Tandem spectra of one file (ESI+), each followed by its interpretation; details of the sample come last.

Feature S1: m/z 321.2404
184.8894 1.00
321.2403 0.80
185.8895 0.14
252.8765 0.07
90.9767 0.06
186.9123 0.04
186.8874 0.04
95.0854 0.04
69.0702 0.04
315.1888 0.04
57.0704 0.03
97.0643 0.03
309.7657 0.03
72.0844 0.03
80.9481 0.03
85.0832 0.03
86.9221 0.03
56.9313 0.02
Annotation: No annotation. Observed at 325 s.

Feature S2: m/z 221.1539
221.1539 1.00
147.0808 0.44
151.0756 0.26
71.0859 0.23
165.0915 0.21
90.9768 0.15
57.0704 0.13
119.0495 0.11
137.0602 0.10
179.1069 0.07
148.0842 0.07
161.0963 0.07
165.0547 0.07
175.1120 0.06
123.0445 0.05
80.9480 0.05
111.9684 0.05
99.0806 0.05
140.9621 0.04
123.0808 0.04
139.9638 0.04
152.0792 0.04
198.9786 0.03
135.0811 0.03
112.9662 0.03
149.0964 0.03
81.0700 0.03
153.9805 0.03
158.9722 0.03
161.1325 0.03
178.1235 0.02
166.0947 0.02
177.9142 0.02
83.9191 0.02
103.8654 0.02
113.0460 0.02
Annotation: Ion C14H21O2+, likely [M+H]+ of C14H20O2; structure open. Observed at 328 s.
Annotated peaks: 57.0704 C4H9+; 71.0859 C5H11+; 81.0700 C6H9+; 99.0806 C6H11O+; 119.0495 C8H7O+; 123.0445 C7H7O2+ (loss of C7H14); 123.0808 C8H11O+ (loss of C6H10O); 135.0811 C9H11O+ (loss of C5H10O); 137.0602 C8H9O2+ (loss of C6H12); 147.0808 C10H11O+ (loss of C4H10O); 149.0964 C10H13O+ (loss of C4H8O); 151.0756 C9H11O2+ (loss of C5H10); 161.0963 C11H13O+ (loss of C3H8O); 161.1325 C12H17+ (loss of C2H4O2); 165.0915 C10H13O2+ (loss of C4H8); 175.1120 C12H15O+ (loss of C2H6O); 179.1069 C11H15O2+ (loss of C3H6); 221.1539 C14H21O2+ (precursor)
Candidates for C14H20O2 [M+H]+, with the chance of each: 1-(4-ethoxyphenyl)-3-methylpentan-1-one, CCOc1ccc(C(=O)CC(C)CC)cc1 0.30; none of these 0.70

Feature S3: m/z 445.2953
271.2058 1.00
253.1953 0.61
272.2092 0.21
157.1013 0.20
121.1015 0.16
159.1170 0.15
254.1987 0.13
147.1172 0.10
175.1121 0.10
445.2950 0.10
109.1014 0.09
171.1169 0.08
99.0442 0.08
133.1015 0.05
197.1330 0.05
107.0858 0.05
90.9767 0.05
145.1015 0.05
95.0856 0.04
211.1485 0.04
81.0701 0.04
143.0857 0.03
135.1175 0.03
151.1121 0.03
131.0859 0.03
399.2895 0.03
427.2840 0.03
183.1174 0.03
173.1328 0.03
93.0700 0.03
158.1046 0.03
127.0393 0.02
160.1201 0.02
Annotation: Ion C27H41O5+, likely [M+H]+ of C27H40O5; structure open. Class: Steroids and steroid derivatives. Observed at 329 s.
Annotated peaks: 95.0856 C7H11+; 99.0442 C5H7O2+; 107.0858 C8H11+; 109.1014 C8H13+; 121.1015 C9H13+; 133.1015 C10H13+; 145.1015 C11H13+; 147.1172 C11H15+; 157.1013 C12H13+; 159.1170 C12H15+; 171.1169 C13H15+; 175.1121 C12H15O+; 197.1330 C15H17+; 253.1953 C19H25+; 271.2058 C19H27O+; 445.2950 C27H41O5+ (precursor)

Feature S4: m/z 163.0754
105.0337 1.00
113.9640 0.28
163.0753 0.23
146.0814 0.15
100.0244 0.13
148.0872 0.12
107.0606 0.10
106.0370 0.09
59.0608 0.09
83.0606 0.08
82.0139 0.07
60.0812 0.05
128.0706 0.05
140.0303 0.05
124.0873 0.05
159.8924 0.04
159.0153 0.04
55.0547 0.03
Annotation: Composition C10H11O2+; not identified further. Possibly formed in the source. Observed at 334 s.
Annotated peaks: 105.0337 C7H5O+ (loss of C3H6O); 163.0753 C10H11O2+ (precursor)

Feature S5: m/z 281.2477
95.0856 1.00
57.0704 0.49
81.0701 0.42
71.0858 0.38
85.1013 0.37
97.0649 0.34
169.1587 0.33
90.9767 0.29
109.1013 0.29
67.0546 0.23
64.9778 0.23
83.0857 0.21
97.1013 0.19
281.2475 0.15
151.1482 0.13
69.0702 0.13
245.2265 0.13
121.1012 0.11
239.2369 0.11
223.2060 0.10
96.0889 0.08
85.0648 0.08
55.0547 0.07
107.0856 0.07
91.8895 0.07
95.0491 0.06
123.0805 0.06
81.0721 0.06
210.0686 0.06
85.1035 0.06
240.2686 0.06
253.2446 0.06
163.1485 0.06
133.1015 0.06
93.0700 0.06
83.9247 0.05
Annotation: Composition C18H33O2+; not identified further. Observed at 334 s.
Annotated peaks: 55.0547 C4H7+; 57.0704 C4H9+; 67.0546 C5H7+; 69.0702 C5H9+; 71.0858 C5H11+; 81.0701 C6H9+; 83.0857 C6H11+; 85.0648 C5H9O+; 85.1013 C6H13+; 93.0700 C7H9+; 95.0491 C6H7O+; 95.0856 C7H11+; 97.0649 C6H9O+; 97.1013 C7H13+; 107.0856 C8H11+; 109.1013 C8H13+; 121.1012 C9H13+; 123.0805 C8H11O+; 133.1015 C10H13+; 151.1482 C11H19+; 163.1485 C12H19+; 169.1587 C11H21O+; 223.2060 C15H27O+ (loss of C3H6O); 239.2369 C16H31O+ (loss of C2H2O); 245.2265 C18H29+ (loss of 2 H2O); 281.2475 C18H33O2+ (precursor)

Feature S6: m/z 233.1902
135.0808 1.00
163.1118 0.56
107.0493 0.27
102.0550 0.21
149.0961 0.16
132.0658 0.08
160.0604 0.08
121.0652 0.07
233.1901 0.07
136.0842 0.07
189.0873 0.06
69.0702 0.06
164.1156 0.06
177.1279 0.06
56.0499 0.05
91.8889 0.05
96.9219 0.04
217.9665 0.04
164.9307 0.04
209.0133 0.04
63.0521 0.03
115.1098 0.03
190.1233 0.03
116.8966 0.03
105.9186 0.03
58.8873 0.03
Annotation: Composition C16H25O+; not identified further. Observed at 335 s.
Annotated peaks: 69.0702 C5H9+; 107.0493 C7H7O+; 121.0652 C8H9O+; 135.0808 C9H11O+ (loss of C7H14); 149.0961 C10H13O+ (loss of C6H12); 163.1118 C11H15O+ (loss of C5H10); 177.1279 C12H17O+ (loss of C4H8); 233.1901 C16H25O+ (precursor)

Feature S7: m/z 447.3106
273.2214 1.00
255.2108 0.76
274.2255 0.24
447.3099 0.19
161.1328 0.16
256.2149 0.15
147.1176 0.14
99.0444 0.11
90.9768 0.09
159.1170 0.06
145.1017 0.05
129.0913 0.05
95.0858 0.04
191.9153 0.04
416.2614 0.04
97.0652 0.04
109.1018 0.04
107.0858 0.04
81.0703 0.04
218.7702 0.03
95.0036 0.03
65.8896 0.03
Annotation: Ion C27H43O5+, likely [M+H]+ of C27H42O5; structure open. Class: Steroids and steroid derivatives. Observed at 337 s.
Annotated peaks: 95.0858 C7H11+; 97.0652 C6H9O+; 99.0444 C5H7O2+; 109.1018 C8H13+; 129.0913 C7H13O2+; 145.1017 C11H13+; 147.1176 C11H15+; 159.1170 C12H15+; 161.1328 C12H17+; 255.2108 C19H27+; 273.2214 C19H29O+; 447.3099 C27H43O5+ (precursor)
Candidates for C27H42O5 [M+H]+, with the chance of each: CC1COC2(OC3CC4C5CCC6CC(O)CCC6(C)C5CCC4(C)C3C2C)C(O)C1=O 0.30; CC1C2C(CC3C4CCC5CC(O)CCC5(C)C4CCC32C)OC12CCC(C(=O)O)CO2 (in silico) 0.04; none of these 0.66

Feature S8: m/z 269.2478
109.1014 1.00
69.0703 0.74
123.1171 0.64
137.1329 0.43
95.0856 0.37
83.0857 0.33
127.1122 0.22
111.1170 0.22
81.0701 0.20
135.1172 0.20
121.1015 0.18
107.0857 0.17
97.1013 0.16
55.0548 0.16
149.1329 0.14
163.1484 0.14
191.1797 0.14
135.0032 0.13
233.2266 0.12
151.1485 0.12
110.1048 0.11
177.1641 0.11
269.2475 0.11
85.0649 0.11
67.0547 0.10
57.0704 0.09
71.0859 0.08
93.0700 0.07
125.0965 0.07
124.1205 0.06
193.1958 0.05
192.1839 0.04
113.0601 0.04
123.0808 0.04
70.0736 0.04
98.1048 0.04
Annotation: Composition C17H33O2+; not identified further. Observed at 338 s.
Annotated peaks: 55.0548 C4H7+; 57.0704 C4H9+; 67.0547 C5H7+; 69.0703 C5H9+; 71.0859 C5H11+; 81.0701 C6H9+; 83.0857 C6H11+; 85.0649 C5H9O+; 93.0700 C7H9+; 95.0856 C7H11+; 97.1013 C7H13+; 107.0857 C8H11+; 109.1014 C8H13+; 111.1170 C8H15+; 113.0601 C6H9O2+; 121.1015 C9H13+; 123.0808 C8H11O+; 123.1171 C9H15+; 125.0965 C8H13O+; 127.1122 C8H15O+; 135.1172 C10H15+; 137.1329 C10H17+; 151.1485 C11H19+; 191.1797 C14H23+ (loss of C3H10O2); 193.1958 C14H25+ (loss of C3H8O2); 233.2266 C17H29+ (loss of 2 H2O); 269.2475 C17H33O2+ (precursor)

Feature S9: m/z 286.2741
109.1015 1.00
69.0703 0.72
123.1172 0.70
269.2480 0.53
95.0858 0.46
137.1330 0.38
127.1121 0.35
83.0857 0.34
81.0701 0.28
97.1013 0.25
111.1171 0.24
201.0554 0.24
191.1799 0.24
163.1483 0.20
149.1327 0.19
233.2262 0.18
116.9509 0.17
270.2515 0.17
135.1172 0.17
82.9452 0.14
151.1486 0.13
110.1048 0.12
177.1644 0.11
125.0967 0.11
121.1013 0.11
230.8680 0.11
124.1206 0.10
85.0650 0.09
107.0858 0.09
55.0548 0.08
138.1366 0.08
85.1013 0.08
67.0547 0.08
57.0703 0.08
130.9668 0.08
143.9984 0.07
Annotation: Ion C17H36NO2+, likely [M+NH4]+ of C17H32O2; structure open. Observed at 338 s.
Annotated peaks: 55.0548 C4H7+; 57.0703 C4H9+; 67.0547 C5H7+; 69.0703 C5H9+; 81.0701 C6H9+; 83.0857 C6H11+; 85.0650 C5H9O+; 85.1013 C6H13+; 95.0858 C7H11+; 97.1013 C7H13+; 107.0858 C8H11+; 109.1015 C8H13+; 111.1171 C8H15+; 121.1013 C9H13+; 123.1172 C9H15+; 125.0967 C8H13O+; 127.1121 C8H15O+; 135.1172 C10H15+; 137.1330 C10H17+; 149.1327 C11H17+; 151.1486 C11H19+; 191.1799 C14H23+ (loss of C3H13NO2); 233.2262 C17H29+ (loss of 2 H2O + NH3); 269.2480 C17H33O2+ (loss of NH3)

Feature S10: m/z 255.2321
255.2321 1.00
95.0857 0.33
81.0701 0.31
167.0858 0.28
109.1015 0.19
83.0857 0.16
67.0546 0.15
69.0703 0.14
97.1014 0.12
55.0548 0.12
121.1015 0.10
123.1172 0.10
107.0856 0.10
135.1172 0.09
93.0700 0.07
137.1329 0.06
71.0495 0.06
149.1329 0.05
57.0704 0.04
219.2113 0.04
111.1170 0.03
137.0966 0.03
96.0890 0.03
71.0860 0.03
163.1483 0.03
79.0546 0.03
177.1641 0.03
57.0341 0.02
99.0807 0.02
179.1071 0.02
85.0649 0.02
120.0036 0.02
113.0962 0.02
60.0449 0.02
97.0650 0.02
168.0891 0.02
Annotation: Composition C16H31O2+; not identified further. Observed at 339 s.
Annotated peaks: 55.0548 C4H7+; 57.0341 C3H5O+; 57.0704 C4H9+; 67.0546 C5H7+; 69.0703 C5H9+; 71.0495 C4H7O+; 71.0860 C5H11+; 79.0546 C6H7+; 81.0701 C6H9+; 83.0857 C6H11+; 85.0649 C5H9O+; 93.0700 C7H9+; 95.0857 C7H11+; 97.0650 C6H9O+; 97.1014 C7H13+; 99.0807 C6H11O+; 107.0856 C8H11+; 109.1015 C8H13+; 111.1170 C8H15+; 113.0962 C7H13O+; 121.1015 C9H13+; 123.1172 C9H15+; 135.1172 C10H15+; 137.0966 C9H13O+; 137.1329 C10H17+; 177.1641 C13H21+ (loss of C3H10O2); 219.2113 C16H27+ (loss of 2 H2O); 255.2321 C16H31O2+ (precursor)

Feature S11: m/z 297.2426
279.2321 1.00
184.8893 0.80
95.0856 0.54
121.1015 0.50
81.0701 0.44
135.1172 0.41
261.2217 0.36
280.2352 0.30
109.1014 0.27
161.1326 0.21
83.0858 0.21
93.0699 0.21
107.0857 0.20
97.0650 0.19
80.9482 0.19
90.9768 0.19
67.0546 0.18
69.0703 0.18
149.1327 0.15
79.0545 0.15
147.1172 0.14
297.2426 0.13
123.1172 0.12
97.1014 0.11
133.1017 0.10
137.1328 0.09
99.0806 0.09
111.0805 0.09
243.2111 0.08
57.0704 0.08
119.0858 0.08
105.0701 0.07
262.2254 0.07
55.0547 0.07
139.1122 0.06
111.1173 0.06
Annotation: Composition C18H33O3+; not identified further. Observed at 340 s.
Annotated peaks: 55.0547 C4H7+; 57.0704 C4H9+; 67.0546 C5H7+; 69.0703 C5H9+; 79.0545 C6H7+; 81.0701 C6H9+; 83.0858 C6H11+; 93.0699 C7H9+; 95.0856 C7H11+; 97.0650 C6H9O+; 97.1014 C7H13+; 99.0806 C6H11O+; 105.0701 C8H9+; 107.0857 C8H11+; 109.1014 C8H13+; 111.0805 C7H11O+; 111.1173 C8H15+; 119.0858 C9H11+; 121.1015 C9H13+; 123.1172 C9H15+; 133.1017 C10H13+; 135.1172 C10H15+; 137.1328 C10H17+; 139.1122 C9H15O+; 147.1172 C11H15+; 149.1327 C11H17+; 161.1326 C12H17+; 243.2111 C18H27+ (loss of 3 H2O); 261.2217 C18H29O+ (loss of 2 H2O); 279.2321 C18H31O2+ (loss of H2O); 297.2426 C18H33O3+ (precursor)

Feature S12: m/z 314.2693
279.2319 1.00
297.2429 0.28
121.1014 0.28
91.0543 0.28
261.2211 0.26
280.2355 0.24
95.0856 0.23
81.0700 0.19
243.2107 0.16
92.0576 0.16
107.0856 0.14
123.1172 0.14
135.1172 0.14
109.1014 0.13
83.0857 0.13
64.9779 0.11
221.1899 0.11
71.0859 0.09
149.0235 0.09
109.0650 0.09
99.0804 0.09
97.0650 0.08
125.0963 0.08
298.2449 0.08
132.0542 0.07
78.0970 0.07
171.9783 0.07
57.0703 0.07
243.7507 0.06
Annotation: Composition C18H36NO3+; not identified further. Observed at 342 s.
Annotated peaks: 57.0703 C4H9+; 71.0859 C5H11+; 81.0700 C6H9+; 83.0857 C6H11+; 91.0543 C7H7+; 95.0856 C7H11+; 97.0650 C6H9O+; 99.0804 C6H11O+; 107.0856 C8H11+; 109.0650 C7H9O+; 109.1014 C8H13+; 121.1014 C9H13+; 123.1172 C9H15+; 125.0963 C8H13O+; 135.1172 C10H15+; 221.1899 C15H25O+ (loss of C3H11NO2); 243.2107 C18H27+ (loss of H9NO3); 261.2211 C18H29O+ (loss of 2 H2O + NH3); 279.2319 C18H31O2+ (loss of H2O + NH3); 297.2429 C18H33O3+ (loss of NH3)

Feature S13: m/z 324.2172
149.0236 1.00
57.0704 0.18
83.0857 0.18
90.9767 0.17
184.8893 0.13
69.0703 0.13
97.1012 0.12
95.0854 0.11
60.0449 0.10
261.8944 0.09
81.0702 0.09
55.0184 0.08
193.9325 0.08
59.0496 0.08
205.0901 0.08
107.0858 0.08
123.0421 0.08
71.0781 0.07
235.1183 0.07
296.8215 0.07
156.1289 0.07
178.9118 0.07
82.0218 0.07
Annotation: Composition C18H30NO4+; not identified further. Observed at 344 s.
Annotated peaks: 55.0184 C3H3O+; 57.0704 C4H9+; 59.0496 C3H7O+; 69.0703 C5H9+; 81.0702 C6H9+; 83.0857 C6H11+; 95.0854 C7H11+; 97.1012 C7H13+; 107.0858 C8H11+; 149.0236 C8H5O3+

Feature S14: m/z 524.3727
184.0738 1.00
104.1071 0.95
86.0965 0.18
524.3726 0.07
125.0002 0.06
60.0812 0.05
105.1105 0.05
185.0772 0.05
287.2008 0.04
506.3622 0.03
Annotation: lysophosphatidylcholine; LPC 18:0; C26H54NO7P; [M+H]+. Observed at 345 s.
Annotated peaks: 60.0812 C3H10N+; 86.0965 C5H12N+; 104.1071 C5H14NO+; 125.0002 C2H6O4P+; 184.0738 C5H15NO4P+; 524.3726 C26H55NO7P+ (precursor)

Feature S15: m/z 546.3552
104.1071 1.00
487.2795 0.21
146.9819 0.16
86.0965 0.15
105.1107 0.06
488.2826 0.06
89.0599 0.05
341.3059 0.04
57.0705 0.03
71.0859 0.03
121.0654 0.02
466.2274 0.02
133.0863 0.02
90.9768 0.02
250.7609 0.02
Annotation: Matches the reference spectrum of LPC 18:0: C26H54NO7P, ion [M+Na]+. Class: lysophosphatidylcholine. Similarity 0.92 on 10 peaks. Observed at 345 s.
Annotated peaks: 57.0705 C4H9+; 71.0859 C5H11+; 86.0965 C5H12N+; 104.1071 C5H14NO+; 146.9819 C2H5NaO4P+; 341.3059 C21H41O3+; 487.2795 C23H45NaO7P+ (loss of C3H9N)

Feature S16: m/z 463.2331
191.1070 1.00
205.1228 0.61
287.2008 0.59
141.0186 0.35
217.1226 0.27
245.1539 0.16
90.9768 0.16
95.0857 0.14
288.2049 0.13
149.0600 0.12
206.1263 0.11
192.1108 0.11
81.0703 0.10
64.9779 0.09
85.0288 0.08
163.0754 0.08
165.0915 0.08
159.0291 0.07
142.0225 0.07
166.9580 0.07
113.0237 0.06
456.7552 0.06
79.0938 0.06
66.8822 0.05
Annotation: Composition C25H35O8+; not identified further. Observed at 345 s.
Annotated peaks: 81.0703 C6H9+; 85.0288 C4H5O2+; 95.0857 C7H11+; 113.0237 C5H5O3+; 141.0186 C6H5O4+; 149.0600 C9H9O2+; 159.0291 C6H7O5+; 163.0754 C10H11O2+; 165.0915 C10H13O2+; 191.1070 C12H15O2+; 205.1228 C13H17O2+; 217.1226 C14H17O2+; 245.1539 C16H21O2+; 287.2008 C19H27O2+

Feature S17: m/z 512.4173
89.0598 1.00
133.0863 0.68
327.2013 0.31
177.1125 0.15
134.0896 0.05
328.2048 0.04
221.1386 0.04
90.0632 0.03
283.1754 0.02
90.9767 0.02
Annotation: Ion C26H58NO8+, likely [M+NH4]+ of C26H54O8; structure open. Class: Organooxygen compounds. Observed at 351 s.
Annotated peaks: 89.0598 C4H9O2+; 133.0863 C6H13O3+; 177.1125 C8H17O4+; 327.2013 C14H31O8+
Candidates for C26H54O8 [M+NH4]+, with the chance of each: Dodecylheptaglycol, CCCCCCCCCCCCOCCOCCOCCOCCOCCOCCOCCO 0.30; CCCCCCCCCCC(C)OCCOCCOCCOCCOCCOCCOCCO (in silico) 0.05; none of these 0.65

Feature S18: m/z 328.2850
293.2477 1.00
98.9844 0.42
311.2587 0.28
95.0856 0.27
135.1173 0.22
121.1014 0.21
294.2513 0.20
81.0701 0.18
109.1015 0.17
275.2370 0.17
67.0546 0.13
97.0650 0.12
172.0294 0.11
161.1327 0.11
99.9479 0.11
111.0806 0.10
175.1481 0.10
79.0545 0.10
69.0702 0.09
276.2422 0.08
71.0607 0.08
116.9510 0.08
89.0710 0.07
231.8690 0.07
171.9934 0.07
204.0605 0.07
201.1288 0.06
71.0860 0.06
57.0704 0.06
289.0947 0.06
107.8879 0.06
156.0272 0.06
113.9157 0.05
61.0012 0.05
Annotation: Ion C19H38NO3+, likely [M+NH4]+ of C19H34O3; structure open. Observed at 358 s.
Annotated peaks: 57.0704 C4H9+; 67.0546 C5H7+; 69.0702 C5H9+; 71.0860 C5H11+; 79.0545 C6H7+; 81.0701 C6H9+; 95.0856 C7H11+; 97.0650 C6H9O+; 109.1015 C8H13+; 111.0806 C7H11O+; 121.1014 C9H13+; 135.1173 C10H15+; 161.1327 C12H17+; 175.1481 C13H19+; 275.2370 C19H31O+ (loss of 2 H2O + NH3); 293.2477 C19H33O2+ (loss of H2O + NH3); 311.2587 C19H35O3+ (loss of NH3)

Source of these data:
Sample origin: Homo sapiens
MS platform: Q Exactive
Study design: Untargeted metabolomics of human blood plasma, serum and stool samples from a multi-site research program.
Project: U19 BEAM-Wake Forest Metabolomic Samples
